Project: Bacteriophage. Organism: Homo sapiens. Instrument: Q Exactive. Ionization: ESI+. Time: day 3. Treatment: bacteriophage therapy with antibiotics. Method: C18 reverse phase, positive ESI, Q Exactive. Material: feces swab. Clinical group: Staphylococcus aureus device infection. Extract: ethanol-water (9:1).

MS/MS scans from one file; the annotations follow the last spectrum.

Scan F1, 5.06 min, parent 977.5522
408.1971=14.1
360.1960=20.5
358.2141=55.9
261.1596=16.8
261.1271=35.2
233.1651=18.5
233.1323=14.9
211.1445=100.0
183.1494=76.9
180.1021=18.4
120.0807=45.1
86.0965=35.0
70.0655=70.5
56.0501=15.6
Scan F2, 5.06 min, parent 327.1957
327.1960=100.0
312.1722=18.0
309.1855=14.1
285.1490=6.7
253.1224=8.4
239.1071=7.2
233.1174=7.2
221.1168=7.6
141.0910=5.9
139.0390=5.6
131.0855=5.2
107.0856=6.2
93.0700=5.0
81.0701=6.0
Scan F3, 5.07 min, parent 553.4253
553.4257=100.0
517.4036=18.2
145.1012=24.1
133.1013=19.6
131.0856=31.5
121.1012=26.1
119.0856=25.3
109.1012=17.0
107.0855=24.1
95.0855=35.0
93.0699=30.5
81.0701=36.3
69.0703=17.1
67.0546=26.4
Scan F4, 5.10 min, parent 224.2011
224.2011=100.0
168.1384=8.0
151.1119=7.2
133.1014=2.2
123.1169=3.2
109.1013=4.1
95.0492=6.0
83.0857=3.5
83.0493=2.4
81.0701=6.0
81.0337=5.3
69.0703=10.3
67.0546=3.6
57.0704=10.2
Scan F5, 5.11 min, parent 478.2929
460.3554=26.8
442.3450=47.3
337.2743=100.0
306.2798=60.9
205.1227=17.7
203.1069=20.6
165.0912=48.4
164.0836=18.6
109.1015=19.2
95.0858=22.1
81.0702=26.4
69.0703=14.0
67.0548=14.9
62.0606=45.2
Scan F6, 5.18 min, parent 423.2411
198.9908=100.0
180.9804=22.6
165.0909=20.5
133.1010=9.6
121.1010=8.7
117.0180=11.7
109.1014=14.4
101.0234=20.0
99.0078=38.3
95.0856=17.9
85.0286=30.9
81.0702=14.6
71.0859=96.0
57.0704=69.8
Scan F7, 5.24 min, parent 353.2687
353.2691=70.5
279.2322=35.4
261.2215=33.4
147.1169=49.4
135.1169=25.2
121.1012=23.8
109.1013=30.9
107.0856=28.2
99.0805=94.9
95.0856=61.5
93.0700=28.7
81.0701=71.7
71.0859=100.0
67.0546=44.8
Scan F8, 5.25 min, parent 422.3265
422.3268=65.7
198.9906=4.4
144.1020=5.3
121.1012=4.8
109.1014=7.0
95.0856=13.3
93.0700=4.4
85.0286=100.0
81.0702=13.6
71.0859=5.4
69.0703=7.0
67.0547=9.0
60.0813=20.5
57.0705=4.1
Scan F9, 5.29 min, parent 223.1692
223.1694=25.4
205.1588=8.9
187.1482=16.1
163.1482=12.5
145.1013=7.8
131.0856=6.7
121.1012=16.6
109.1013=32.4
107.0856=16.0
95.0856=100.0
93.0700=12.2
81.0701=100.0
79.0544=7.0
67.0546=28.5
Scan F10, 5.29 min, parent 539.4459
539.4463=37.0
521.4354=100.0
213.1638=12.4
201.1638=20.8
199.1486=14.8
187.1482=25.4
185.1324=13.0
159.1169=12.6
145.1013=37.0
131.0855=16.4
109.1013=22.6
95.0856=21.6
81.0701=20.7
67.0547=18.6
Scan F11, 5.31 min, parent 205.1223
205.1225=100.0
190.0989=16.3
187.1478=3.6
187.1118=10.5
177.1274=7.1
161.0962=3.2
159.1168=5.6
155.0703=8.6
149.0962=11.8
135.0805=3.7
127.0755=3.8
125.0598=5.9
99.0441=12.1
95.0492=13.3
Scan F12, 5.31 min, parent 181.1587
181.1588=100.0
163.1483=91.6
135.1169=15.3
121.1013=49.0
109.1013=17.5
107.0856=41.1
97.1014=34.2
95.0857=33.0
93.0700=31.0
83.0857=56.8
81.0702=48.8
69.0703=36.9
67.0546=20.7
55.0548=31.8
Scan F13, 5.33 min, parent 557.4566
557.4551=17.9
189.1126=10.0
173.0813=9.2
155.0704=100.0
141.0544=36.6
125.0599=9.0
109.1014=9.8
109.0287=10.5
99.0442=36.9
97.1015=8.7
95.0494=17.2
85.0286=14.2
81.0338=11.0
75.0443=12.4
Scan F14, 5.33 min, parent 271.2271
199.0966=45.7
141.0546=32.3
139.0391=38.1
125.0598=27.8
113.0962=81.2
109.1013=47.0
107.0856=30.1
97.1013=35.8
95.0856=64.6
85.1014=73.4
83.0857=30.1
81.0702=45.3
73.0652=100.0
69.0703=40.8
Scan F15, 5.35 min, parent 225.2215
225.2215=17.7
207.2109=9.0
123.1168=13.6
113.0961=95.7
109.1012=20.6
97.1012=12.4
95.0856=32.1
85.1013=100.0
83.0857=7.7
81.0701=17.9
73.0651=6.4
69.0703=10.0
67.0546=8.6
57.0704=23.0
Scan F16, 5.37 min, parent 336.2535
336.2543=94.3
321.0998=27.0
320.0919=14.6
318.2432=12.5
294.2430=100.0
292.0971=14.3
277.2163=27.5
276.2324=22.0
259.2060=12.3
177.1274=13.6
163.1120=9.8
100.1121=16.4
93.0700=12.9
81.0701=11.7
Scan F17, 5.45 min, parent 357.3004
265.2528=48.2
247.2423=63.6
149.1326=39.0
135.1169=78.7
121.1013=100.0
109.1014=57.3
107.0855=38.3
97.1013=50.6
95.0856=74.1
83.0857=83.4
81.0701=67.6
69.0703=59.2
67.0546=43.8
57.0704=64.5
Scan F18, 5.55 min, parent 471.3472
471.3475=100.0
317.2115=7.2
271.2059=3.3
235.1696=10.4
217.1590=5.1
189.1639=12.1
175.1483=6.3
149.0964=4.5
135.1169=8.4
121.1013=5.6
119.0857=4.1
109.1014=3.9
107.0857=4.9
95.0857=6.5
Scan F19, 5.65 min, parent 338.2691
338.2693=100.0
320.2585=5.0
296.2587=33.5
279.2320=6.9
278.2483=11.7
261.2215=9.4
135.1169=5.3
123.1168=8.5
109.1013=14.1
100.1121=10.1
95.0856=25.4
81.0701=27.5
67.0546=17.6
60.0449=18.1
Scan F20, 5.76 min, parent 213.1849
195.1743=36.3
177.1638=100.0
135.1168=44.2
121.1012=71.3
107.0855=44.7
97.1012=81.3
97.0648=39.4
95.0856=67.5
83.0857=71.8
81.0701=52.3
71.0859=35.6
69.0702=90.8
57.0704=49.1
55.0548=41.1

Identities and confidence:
F1 (977.5522): Ion C51H77N8O9S+, likely [M+H]+ of C51H76N8O9S; structure open.
Chance of each structure for C51H76N8O9S [M+H]+: Cyclolinopeptide E, CCC(C)C1NC(=O)C(Cc2ccccc2)NC(=O)C(C(C)CC)NC(=O)C2CCCN2C(=O)C(Cc2ccccc2)NC(=O)C(C(C)C)NC(=O)C(C(C)CC)NC(=O)C(CC[S+](C)[O-])NC1=O (19%); CCC(C)C1N=C(O)C(Cc2ccccc2)N=C(O)C(CC(C)C)N=C(O)C2CCCN2C(=O)C(Cc2ccccc2)N=C(O)C(C(C)C)N=C(O)C(CC(C)C)N=C(O)C(CC[S+](C)[O-])N=C1O (19%); other (62%)
Peak assignments: 261.1596 C15H21N2O2+; 233.1651 C14H21N2O+; 183.1494 C10H19N2O+; 120.0807 C8H10N+; 86.0965 C5H12N+; 70.0655 C4H8N+; 56.0501 C3H6N+
F2 (327.1957): Ion formula C21H27O3+; adduct and structure open.
Peak assignments: 327.1960 C21H27O3+ (precursor); 312.1722 C20H24O3+•; 309.1855 C21H25O2+ (loss of H2O); 285.1490 C18H21O3+ (loss of C3H6); 253.1224 C17H17O2+ (loss of C4H10O); 239.1071 C16H15O2+ (loss of C5H12O); 233.1174 C14H17O3+ (loss of C7H10); 221.1168 C13H17O3+; 141.0910 C8H13O2+; 139.0390 C7H7O3+; 131.0855 C10H11+; 107.0856 C8H11+; 93.0700 C7H9+; 81.0701 C6H9+
F3 (553.4253): Best ion formula, uncertain: C36H57O4+.
Peak assignments: 553.4257 C36H57O4+ (precursor); 517.4036 C36H53O2+ (loss of 2 H2O); 145.1012 C11H13+; 133.1013 C10H13+; 131.0856 C10H11+; 121.1012 C9H13+; 119.0856 C9H11+; 109.1012 C8H13+; 107.0855 C8H11+; 95.0855 C7H11+; 93.0699 C7H9+; 81.0701 C6H9+; 69.0703 C5H9+; 67.0546 C5H7+
F4 (224.2011): C14H25NO, seen as [M+H]+. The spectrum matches Pellitorine, CCCCCC=CC=CC(=O)NCC(C)C (MSI level 2).
Peak assignments: 224.2011 C14H26NO+ (precursor); 168.1384 C10H18NO+ (loss of C4H8); 151.1119 C10H15O+ from *C(=O)C=CC=CCCCCC; 123.1169 C9H15+ from *C=CC=CCCCCC; 109.1013 C8H13+; 95.0492 C6H7O+; 83.0857 C6H11+; 83.0493 C5H7O+; 81.0701 C6H9+; 81.0337 C5H5O+; 69.0703 C5H9+; 67.0546 C5H7+; 57.0704 C4H9+
F5 (478.2929): lysophosphatidylethanolamine; LPE 18:2; C23H44NO7P; [M+H]+. Double-bond position and branching are not determined.
Peak assignments: 337.2743 C21H37O3+; 306.2798 C20H36NO+; 205.1227 C13H17O2+; 203.1069 C13H15O2+; 165.0912 C10H13O2+; 109.1015 C8H13+; 95.0858 C7H11+; 81.0702 C6H9+; 69.0703 C5H9+; 67.0548 C5H7+; 62.0606 C2H8NO+
F6 (423.2411): Ion formula C20H39O7S+; adduct and structure open. This ion alone may not settle the call.
Peak assignments: 198.9908 C4H7O7S+; 180.9804 C4H5O6S+; 165.0909 C10H13O2+; 133.1010 C10H13+; 121.1010 C9H13+; 117.0180 C4H5O4+; 109.1014 C8H13+; 101.0234 C4H5O3+; 99.0078 C4H3O3+; 95.0856 C7H11+; 85.0286 C4H5O2+; 81.0702 C6H9+; 71.0859 C5H11+; 57.0704 C4H9+
F7 (353.2687): Ion formula C21H37O4+; adduct and structure open.
Peak assignments: 353.2691 C21H37O4+ (precursor); 279.2322 C18H31O2+ (loss of C3H6O2); 261.2215 C18H29O+ (loss of C3H8O3); 147.1169 C11H15+; 135.1169 C10H15+; 121.1012 C9H13+; 109.1013 C8H13+; 107.0856 C8H11+; 99.0805 C6H11O+; 95.0856 C7H11+; 93.0700 C7H9+; 81.0701 C6H9+; 71.0859 C5H11+; 67.0546 C5H7+
F8 (422.3265): Ion formula C25H44NO4+; adduct and structure open.
Peak assignments: 422.3268 C25H44NO4+ (precursor); 144.1020 C7H14NO2+; 121.1012 C9H13+; 109.1014 C8H13+; 95.0856 C7H11+; 93.0700 C7H9+; 85.0286 C4H5O2+; 81.0702 C6H9+; 71.0859 C5H11+; 69.0703 C5H9+; 67.0547 C5H7+; 60.0813 C3H10N+; 57.0705 C4H9+
F9 (223.1692): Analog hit: FA 18:3 | [M+H]+ | delta -56.0626 | -C4H8. That gives C14H22O2 ([M+H]+). Probably C4H8 fewer (shorter chain); the site is not known. Treat the relationship as a lead only.
Peak assignments: 223.1694 C14H23O2+ (precursor); 205.1588 C14H21O+ (loss of H2O); 187.1482 C14H19+ (loss of 2 H2O); 163.1482 C12H19+ (loss of C2H4O2); 145.1013 C11H13+ (loss of C3H10O2); 121.1012 C9H13+; 109.1013 C8H13+; 107.0856 C8H11+; 95.0856 C7H11+; 93.0700 C7H9+; 81.0701 C6H9+; 79.0544 C6H7+; 67.0546 C5H7+
F10 (539.4459): Best ion formula, uncertain: C36H59O3+.
Peak assignments: 539.4463 C36H59O3+ (precursor); 521.4354 C36H57O2+ (loss of H2O); 213.1638 C16H21+; 201.1638 C15H21+; 199.1486 C15H19+; 187.1482 C14H19+; 185.1324 C14H17+; 159.1169 C12H15+; 145.1013 C11H13+; 131.0855 C10H11+; 109.1013 C8H13+; 95.0856 C7H11+; 81.0701 C6H9+; 67.0547 C5H7+
F11 (205.1223): Ion formula C13H17O2+; adduct and structure open. May be an in-source fragment.
Peak assignments: 205.1225 C13H17O2+ (precursor); 190.0989 C12H14O2+•; 187.1118 C13H15O+ (loss of H2O); 177.1274 C12H17O+ (loss of CO); 161.0962 C11H13O+ (loss of C2H4O); 159.1168 C12H15+ (loss of CH2O2); 149.0962 C10H13O+ (loss of C3H4O); 135.0805 C9H11O+ (loss of C4H6O); 127.0755 C7H11O2+ (loss of C6H6); 125.0598 C7H9O2+ (loss of C6H8); 99.0441 C5H7O2+; 95.0492 C6H7O+
F12 (181.1587): Ion formula C12H21O+; adduct and structure open.
Peak assignments: 181.1588 C12H21O+ (precursor); 163.1483 C12H19+ (loss of H2O); 135.1169 C10H15+ (loss of C2H6O); 121.1013 C9H13+ (loss of C3H8O); 109.1013 C8H13+ (loss of C4H8O); 107.0856 C8H11+ (loss of C4H10O); 97.1014 C7H13+ (loss of C5H8O); 95.0857 C7H11+ (loss of C5H10O); 93.0700 C7H9+ (loss of C5H12O); 83.0857 C6H11+ (loss of C6H10O); 81.0702 C6H9+; 69.0703 C5H9+; 67.0546 C5H7+; 55.0548 C4H7+
F13 (557.4566): Best ion formula, uncertain: C36H61O4+.
Peak assignments: 557.4551 C36H61O4+ (precursor); 189.1126 C9H17O4+; 173.0813 C8H13O4+; 155.0704 C8H11O3+; 141.0544 C7H9O3+; 125.0599 C7H9O2+; 109.1014 C8H13+; 109.0287 C6H5O2+; 99.0442 C5H7O2+; 97.1015 C7H13+; 95.0494 C6H7O+; 85.0286 C4H5O2+; 81.0338 C5H5O+; 75.0443 C3H7O2+
F14 (271.2271): Ion C16H31O3+, likely [M+H]+ of C16H30O3; structure open. Class: Fatty Acyls.
Chance of each structure for C16H30O3 [M+H]+: 10-keto palmitic acid, CCCCCCC(=O)CCCCCCCCC(=O)O (30%); other (70%)
Peak assignments: 125.0598 C7H9O2+; 113.0962 C7H13O+; 109.1013 C8H13+; 107.0856 C8H11+; 97.1013 C7H13+; 95.0856 C7H11+; 85.1014 C6H13+; 83.0857 C6H11+; 81.0702 C6H9+; 73.0652 C4H9O+; 69.0703 C5H9+
F15 (225.2215): Ion formula C15H29O+; adduct and structure open.
Peak assignments: 225.2215 C15H29O+ (precursor); 207.2109 C15H27+ (loss of H2O); 123.1168 C9H15+; 113.0961 C7H13O+; 109.1012 C8H13+; 97.1012 C7H13+; 95.0856 C7H11+; 85.1013 C6H13+; 83.0857 C6H11+; 81.0701 C6H9+; 73.0651 C4H9O+; 69.0703 C5H9+; 67.0546 C5H7+; 57.0704 C4H9+
F16 (336.2535): Ion formula C20H34NO3+; adduct and structure open.
Peak assignments: 336.2543 C20H34NO3+ (precursor); 318.2432 C20H32NO2+ (loss of H2O); 294.2430 C18H32NO2+ (loss of C2H2O); 277.2163 C18H29O2+ (loss of C2H5NO); 276.2324 C18H30NO+ (loss of C2H4O2); 259.2060 C18H27O+ (loss of C2H7NO2); 177.1274 C12H17O+; 163.1120 C11H15O+; 100.1121 C6H14N+; 93.0700 C7H9+; 81.0701 C6H9+
F17 (357.3004): [M+H]+ of MG 18:1, C21H40O4.
Peak assignments: 265.2528 C18H33O+ (loss of C3H8O3); 247.2423 C18H31+; 149.1326 C11H17+; 135.1169 C10H15+; 121.1013 C9H13+; 109.1014 C8H13+; 107.0855 C8H11+; 97.1013 C7H13+; 95.0856 C7H11+; 83.0857 C6H11+; 81.0701 C6H9+; 69.0703 C5H9+; 67.0546 C5H7+; 57.0704 C4H9+
F18 (471.3472): enoxolone, C30H46O4, [M+H]+, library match (level 2). SMILES CC1(C(=O)O)CCC2(C)CCC3(C)C(=CC(=O)C4C5(C)CCC(O)C(C)(C)C5CCC43C)C2C1 The isomer CC1(C(=O)O)CCC2(C)CCC3(C)C(=C2C1)CC(=O)C1C2(C)CCC(O)C(C)(C)C2CCC13C fits about as well.
Peak assignments: 471.3475 C30H47O4+ (precursor); 317.2115 C20H29O3+; 271.2059 C19H27O+; 235.1696 C15H23O2+; 217.1590 C15H21O+; 189.1639 C14H21+; 175.1483 C13H19+; 149.0964 C10H13O+; 135.1169 C10H15+; 121.1013 C9H13+; 119.0857 C9H11+; 109.1014 C8H13+; 107.0857 C8H11+; 95.0857 C7H11+
F19 (338.2691): Ion formula C20H36NO3+; adduct and structure open.
Peak assignments: 338.2693 C20H36NO3+ (precursor); 320.2585 C20H34NO2+ (loss of H2O); 296.2587 C18H34NO2+ (loss of C2H2O); 279.2320 C18H31O2+ (loss of C2H5NO); 278.2483 C18H32NO+ (loss of C2H4O2); 261.2215 C18H29O+ (loss of C2H7NO2); 135.1169 C10H15+; 123.1168 C9H15+; 109.1013 C8H13+; 100.1121 C6H14N+; 95.0856 C7H11+; 81.0701 C6H9+; 67.0546 C5H7+; 60.0449 C2H6NO+
F20 (213.1849): Ion formula C13H25O2+; adduct and structure open.
Chance of each structure: 13-Hydroxytridecanoic acid, O=C(O)CCCCCCCCCCCCO as [M+H-H2O]+ (4%); delta-Tridecalactone, CCCCCCCCC1CCCC(=O)O1 as [M+H]+ (4%); 8-hydroxytridecanoic acid, CCCCCC(O)CCCCCCC(=O)O as [M+H-H2O]+ (3%); other (89%)
Peak assignments: 195.1743 C13H23O+ (loss of H2O); 177.1638 C13H21+ (loss of 2 H2O); 135.1168 C10H15+ (loss of C3H10O2); 107.0855 C8H11+; 97.1012 C7H13+; 97.0648 C6H9O+; 95.0856 C7H11+; 83.0857 C6H11+; 81.0701 C6H9+; 71.0859 C5H11+; 69.0702 C5H9+; 57.0704 C4H9+; 55.0548 C4H7+
